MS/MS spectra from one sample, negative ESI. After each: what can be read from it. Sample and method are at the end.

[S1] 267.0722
**LOW [<15%]** 57.035 [C3H5O-] 70.878 72.993 [C2HO3-] 75.009 [C2H3O3-] 78.959 89.025 [C3H5O3-] 91.040 95.014 [C5H3O2-] 99.009 [C4H3O3-] 101.025 [C4H5O3-] 103.004 [C3H3O4-] 105.019 [C3H5O4-] 117.019 [C4H5O4-] 119.035 [C4H7O4-] 129.020 [C5H5O4-] 146.867 154.916 162.930 175.025 [C6H7O6- loss of C3H8O3] 180.940 191.056 [C7H11O6- loss of C2H4O3] 206.956 207.051 [C7H11O7- loss of C2H4O2] 216.872 234.882 246.851 248.847 248.899 248.985 249.061 [C9H13O8- loss of H2O]
**MID [15-50%]** 59.014 [C2H3O2-] 71.014 [C3H3O2-] 85.030 [C4H5O2-] 87.009 [C3H3O3-] 113.025 [C5H5O3-]
**HIGH [>50%]** 267.072 [C9H15O9- precursor]
What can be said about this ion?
Likely formula C9H16O9 ([M-H]-, ion C9H15O9-). Estimated probability 0.96. Energy setting: 27.5.
Chance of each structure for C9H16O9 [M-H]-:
0.06 O=C(O)C1OC(OCC(O)CO)C(O)C(O)C1O (in silico)
0.05 O=C(O)C1OC(C(O)C(O)CO)C(O)C(O)C1O
0.04 O=C(O)C1OC(OC(CO)CO)C(O)C(O)C1O (in silico)
0.85 not listed

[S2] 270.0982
**LOW [<15%]** 58.006 69.034 72.993 [C2HO3-] 73.030 [C3H5O2-] 83.014 85.030 [C4H5O2-] 87.009 89.025 [C3H5O3-] 97.029 101.025 [C4H5O3-] 106.066 [C7H8N-] 116.051 [C8H6N-] 118.066 [C8H8N-] 125.024 130.066 133.085 134.061 [C8H8NO-] 136.041 [C7H6NO2-] 146.061 [C9H8NO-] 158.061 161.081 162.056 164.072 [C9H10NO2-] 174.017 176.072 [C10H10NO2- loss of C2H6O4] 201.056 202.060 204.066 [C11H10NO3- loss of CH6O3] 226.107 227.034
**MID [15-50%]** 59.014 [C2H3O2-] 71.014 [C3H3O2-] 92.051 [C6H6N-] 132.082 [C9H10N-] 160.077 [C10H10NO-]
**HIGH [>50%]** 270.098 [C12H16NO6- precursor]
Which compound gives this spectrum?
Likely formula C12H17NO6 ([M-H]-, ion C12H16NO6-). Estimated probability 1.00. Energy setting: 27.5.
Chance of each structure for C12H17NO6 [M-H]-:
0.15 O=C(O)c1ccccc1NCC(O)C(O)C(O)CO
0.03 O=C(O)c1ccc(NCC(O)C(O)C(O)CO)cc1 (in silico)
0.82 not listed

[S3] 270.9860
**LOW [<15%]** 71.014 78.919 124.988 173.009 [C6H5O6- loss of H3PO4]
**MID [15-50%]** 78.959 [O3P-] 142.999 [C5H3O5-]
**HIGH [>50%]** 96.970 [H2O4P-]
Best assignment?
Likely formula C6H9O10P ([M-H]-, ion C6H8O10P-). Estimated probability 0.98. Energy setting: 27.5.
Chance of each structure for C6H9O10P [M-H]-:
0.10 O=C1OC(C(O)(CO)OP(=O)(O)O)C(O)=C1O
0.05 O=C1OC(C(O)CO)C(O)=C1OOP(=O)(O)O
0.05 O=C1OC(CO)(C(O)OP(=O)(O)O)C(O)=C1O (in silico)
0.03 O=C1OC(OP(=O)(O)O)(C(O)CO)C(O)=C1O (in silico)
0.77 not listed

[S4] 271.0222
**LOW [<15%]** 71.014 78.919 124.988 173.009 [C6H5O6- loss of CH7O3P]
**MID [15-50%]** 78.959 [O3P-] 142.999 [C5H3O5-]
**HIGH [>50%]** 96.970 [H2O4P-]
Which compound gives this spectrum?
Likely formula C7H13O9P ([M-H]-, ion C7H12O9P-). Estimated probability 0.99. Energy setting: 27.5.

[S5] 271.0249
**LOW [<15%]** 59.014 93.035 107.014 119.050 143.050 151.004 155.050 [C11H7O-] 171.045 [C11H7O2- loss of C3O4] 175.040 198.033 199.040 [C12H7O3- loss of C2O3] 201.020 215.035 [C12H7O4- loss of C2O2] 242.022 244.033 269.008
**HIGH [>50%]** 243.030 [C13H7O5- loss of CO] 271.025 [C14H7O6- precursor]
Best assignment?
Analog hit: Purpurin | O=C1c2ccccc2C(=O)c2c(O)c(O)cc(O)c21 | [M-H]- | delta +15.9949 | +O. Likely C14H8O6, observed as [M-H]-. Suggests an extra oxygen (hydroxylated or oxidized form). The scaffold is a hypothesis. Energy setting: 27.5.

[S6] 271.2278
**LOW [<15%]** 69.939 69.943 151.004 225.222 [C15H29O- loss of CH2O2] 253.217 [C16H29O2- loss of H2O] 269.212
**HIGH [>50%]** 271.228 [C16H31O3- precursor]
Annotation?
The ion is C16H31O3-. Class: Fatty Acyls. Estimated probability 1.00. Energy setting: 27.5.

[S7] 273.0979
**LOW [<15%]** 57.034 60.048 67.969 69.035 83.050 [C5H7O-] 97.030 97.066 103.004 [C3H3O4-] 107.051 107.087 [C8H11-] 120.058 121.102 131.087 [C10H11-] 134.073 135.082 [C9H11O-] 137.097 147.082 151.077 [C9H11O2-] 174.863 175.077 179.072 [C10H11O3- loss of C2H6O4] 193.087 [C11H13O3- loss of CH4O4] 196.984 230.110 256.091
**MID [15-50%]** 59.014 [C2H3O2-] 72.993 [C2HO3-] 75.009 [C2H3O3-] 149.097 [C10H13O-] 211.098 [C11H15O4- loss of CH2O3] 229.108 [C11H17O5- loss of CO2] 273.098 [C12H17O7- precursor]
**HIGH [>50%]** 255.087 [C12H15O6- loss of H2O]
What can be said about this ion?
Likely formula C12H18O7 ([M-H]-, ion C12H17O7-). Estimated probability 0.98. Energy setting: 27.5.

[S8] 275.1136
**LOW [<15%]** 59.014 69.035 85.030 107.050 113.061 125.025 125.061 [C7H9O2-] 137.061 137.098 139.076 165.055 181.088 [C10H13O3- loss of C2H6O4] 183.066 202.080 214.117 257.104
**MID [15-50%]** 72.993 [C2HO3-] 73.030 [C3H5O2-] 75.009 [C2H3O3-] 199.098 [C10H15O4- loss of C2H4O3] 213.113 [C11H17O4- loss of CH2O3]
**HIGH [>50%]** 201.077 [C9H13O5- loss of C3H6O2] 275.114 [C12H19O7- precursor]
Identity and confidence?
The ion is C12H19O7-. Estimated probability 1.00. Energy setting: 27.5.

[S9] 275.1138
**LOW [<15%]** 57.034 59.014 [C2H3O2-] 69.035 [C4H5O-] 83.050 84.941 85.029 87.045 95.051 97.066 99.045 107.050 [C7H7O-] 125.025 [C6H5O3-] 125.061 [C7H9O2-] 125.097 [C8H13O-] 135.045 [C8H7O2-] 137.097 139.076 161.025 165.055 169.087 [C9H13O3-] 181.087 [C10H13O3- loss of C2H6O4] 183.065 200.101 202.080 214.117 231.124 249.742 257.102
**MID [15-50%]** 72.993 [C2HO3-] 73.030 [C3H5O2-] 75.009 [C2H3O3-] 199.098 [C10H15O4- loss of C2H4O3] 201.077 [C9H13O5- loss of C3H6O2] 213.113 [C11H17O4- loss of CH2O3]
**HIGH [>50%]** 275.114 [C12H19O7- precursor]
What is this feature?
The ion is C12H19O7-. Estimated probability 1.00. Energy setting: 27.5.

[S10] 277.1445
**LOW [<15%]** 55.019 59.014 79.019 [C5H3O-] 87.009 95.014 96.022 111.009 [C5H3O3-] 121.066 123.009 124.017 [C6H4O3-•] 125.025 125.061 [C7H9O2-] 137.061 138.033 151.040 [C8H7O3-] 152.008 152.048 [C8H8O3-•] 165.019 165.056 [C9H9O3-] 179.035 [C9H7O4- loss of C7H14] 179.071 [C10H11O3- loss of C6H10O] 181.083 184.039 193.051 [C10H9O4- loss of C6H12] 207.066 209.078 213.073
**MID [15-50%]** 151.004 180.079 [C10H12O3-•] 208.074 [C11H12O4-•] 212.069
**HIGH [>50%]** 277.144 [C16H21O4- precursor]
Annotation?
The ion is C16H21O4-. Estimated probability 1.00. Energy setting: 27.5.

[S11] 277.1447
**LOW [<15%]** 59.014 [C2H3O2-] 70.047 70.051 71.050 79.019 85.066 87.045 109.066 [C7H9O-] 111.045 121.030 125.061 137.025 138.033 151.004 163.113 165.019 [C8H5O4-] 167.031 179.070 180.079 193.051 205.160 207.066 [C11H11O4- loss of C5H10] 209.077 212.069 233.155 [C15H21O2- loss of CO2] 233.191
**MID [15-50%]** 166.027 [C8H6O4-•]
**HIGH [>50%]** 208.074 [C11H12O4-•] 277.144 [C16H21O4- precursor]
Annotation?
The ion is C16H21O4-. Estimated probability 0.99. Energy setting: 27.5.

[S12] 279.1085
**LOW [<15%]** 55.019 57.034 58.006 71.050 72.993 73.029 83.014 85.030 [C4H5O2-] 87.009 90.028 95.014 99.045 [C5H7O2-] 102.028 131.035 143.035 149.046 161.046 163.040 179.057 [C6H11O6-] 191.075
**MID [15-50%]** 101.025 [C4H5O3-] 113.025 [C5H5O3-] 117.056 [C5H9O3-] 119.035 [C4H7O4-]
**HIGH [>50%]** 59.014 [C2H3O2-] 71.014 [C3H3O2-] 89.025 [C3H5O3-] 279.108 [C11H19O8- precursor]
What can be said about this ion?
Likely formula C11H20O8 ([M-H]-, ion C11H19O8-). Estimated probability 0.98. Energy setting: 27.5.

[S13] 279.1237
**LOW [<15%]** 68.998 87.045 95.050 109.030 112.049 119.087 122.037 123.045 [C7H7O2-] 125.025 129.071 147.082 149.098 150.033 151.004 151.040 165.056 [C9H9O3-] 166.064 175.077 179.072 [C10H11O3-] 189.128 193.051 193.087 [C11H13O3- loss of C4H6O2] 194.059 195.066 198.054 208.074 209.082 [C11H13O4- loss of C4H6O] 212.069 221.048 221.082 [C12H13O4- loss of C3H6O] 222.086 249.076 261.113 264.100
**MID [15-50%]** 111.045 [C6H7O2-]
**HIGH [>50%]** 279.124 [C15H19O5- precursor]
What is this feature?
Likely formula C15H20O5 ([M-H]-, ion C15H19O5-). Estimated probability 0.99. Energy setting: 27.5.

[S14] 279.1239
**LOW [<15%]** 59.014 [C2H3O2-] 71.014 79.019 [C5H3O-] 87.009 95.014 96.960 109.017 111.009 112.049 123.045 [C7H7O2-] 124.017 129.071 139.076 147.082 151.004 151.040 [C8H7O3-] 159.045 164.072 165.056 [C9H9O3-] 166.064 [C9H10O3-•] 167.035 175.076 179.035 179.072 193.051 193.087 [C11H13O3- loss of C4H6O2] 195.062 199.057 209.082 221.082 [C12H13O4- loss of C3H6O] 249.113 261.113
**MID [15-50%]** 111.045 [C6H7O2-] 194.059 [C10H10O4-•] 198.053 [C9H10O5-•]
**HIGH [>50%]** 279.124 [C15H19O5- precursor]
What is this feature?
Likely formula C15H20O5 ([M-H]-, ion C15H19O5-). Estimated probability 0.98. Energy setting: 27.5.

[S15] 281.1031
**LOW [<15%]** 60.993 69.035 75.009 [C2H3O3-] 79.055 81.035 87.045 103.004 [C3H3O4-] 105.071 107.051 107.087 109.066 123.082 129.071 133.102 [C10H13-] 143.086 145.067 145.102 146.074 149.061 157.102 159.082 161.097 [C11H13O-] 164.115 165.129 175.113 [C12H15O-] 177.092 [C11H13O2-] 205.087 [C12H13O3- loss of C2H4O3] 207.103 [C12H15O3- loss of C2H2O3] 219.103 [C13H15O3- loss of CH2O3] 237.113 [C13H17O4- loss of CO2]
**MID [15-50%]** 57.034 [C3H5O-] 59.014 [C2H3O2-] 163.113 [C11H15O-]
**HIGH [>50%]** 72.993 [C2HO3-] 83.050 [C5H7O-] 281.103 [C14H17O6- precursor]
What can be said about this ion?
The ion is C14H17O6-. Estimated probability 1.00. Energy setting: 27.5.

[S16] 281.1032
**LOW [<15%]** 59.014 [C2H3O2-] 69.035 81.035 [C5H5O-] 83.014 93.035 95.014 [C5H3O2-] 95.050 [C6H7O-] 97.030 [C5H5O2-] 99.082 [C6H11O-] 101.061 109.030 111.045 113.025 [C5H5O3-] 123.082 [C8H11O-] 125.025 [C6H5O3-] 125.061 [C7H9O2-] 137.025 [C7H5O3-] 141.092 155.035 [C7H7O4-] 166.027 167.072 179.108 [C11H15O2-] 191.072 191.108 197.046 [C9H9O5- loss of C5H8O] 203.071 210.085 219.103 222.087 235.098 [C13H15O4- loss of CH2O2] 251.092 263.092 [C14H15O5- loss of H2O]
**MID [15-50%]** 165.092 [C10H13O2-] 221.082 [C12H13O4- loss of C2H4O2]
**HIGH [>50%]** 209.082 [C11H13O4- loss of C3H4O2] 281.103 [C14H17O6- precursor]
What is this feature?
The ion is C14H17O6-. Estimated probability 1.00. Energy setting: 27.5.

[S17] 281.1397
**LOW [<15%]** 59.014 [C2H3O2-] 61.988 69.035 71.014 71.050 73.030 83.050 87.045 [C4H7O2-] 97.030 98.037 99.045 [C5H7O2-] 107.087 109.066 111.046 112.054 123.082 133.103 137.025 147.082 150.101 161.098 163.113 167.108 193.124 201.129 201.149 209.082 209.155 219.139 [C14H19O2- loss of CH2O3] 238.153
**MID [15-50%]** 57.034 [C3H5O-] 85.030 [C4H5O2-] 96.960 149.097 [C10H13O-]
**HIGH [>50%]** 237.150 [C14H21O3- loss of CO2] 281.139 [C15H21O5- precursor]
Annotation?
The ion is C15H21O5-. Estimated probability 1.00. Energy setting: 27.5.

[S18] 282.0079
**LOW [<15%]** 59.014 71.002 72.993 75.009 80.965 [HO3S-] 96.960 [HO4S-] 128.051 130.067 [C9H8N-] 156.045 158.061 174.057 203.055 238.018 239.129
**MID [15-50%]** 79.957 210.023 [C9H8NO3S- loss of C2O3] 282.008 [C11H8NO6S- precursor]
**HIGH [>50%]** 202.051 [C11H8NO3- loss of SO3]
Best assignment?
Likely formula C11H9NO6S ([M-H]-, ion C11H8NO6S-). Class: Indoles and derivatives. Estimated probability 0.99. Energy setting: 27.5.
Chance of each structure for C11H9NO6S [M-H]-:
0.20 O=C(O)C(=O)Cc1cn(S(=O)(=O)O)c2ccccc12 (in silico)
0.80 not listed

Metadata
Study organism: Hypericum longistylum
MS platform: Q Exactive
Data set: Reference metabolome of Hypericum longistylum, several tissues, redundant spectra removed
